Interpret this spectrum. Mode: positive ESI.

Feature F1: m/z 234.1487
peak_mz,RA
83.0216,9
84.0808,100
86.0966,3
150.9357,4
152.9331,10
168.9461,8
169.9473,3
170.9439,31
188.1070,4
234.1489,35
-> Composition C14H20NO2+; not identified further. Elutes at 5.9 min.

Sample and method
Organism: Homo sapiens
Acquired on: Q Exactive
Preparation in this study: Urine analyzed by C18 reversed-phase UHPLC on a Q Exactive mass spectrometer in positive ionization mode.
Sample metadata: method: C18 RP-UHPLC positive mode, Q Exactive; material: urine; clinical group: type 1 diabetes
Data set: SEED Grants - - Urine
Keywords: GNPS, Urine, SEED Grants, Metabolomics
Accession: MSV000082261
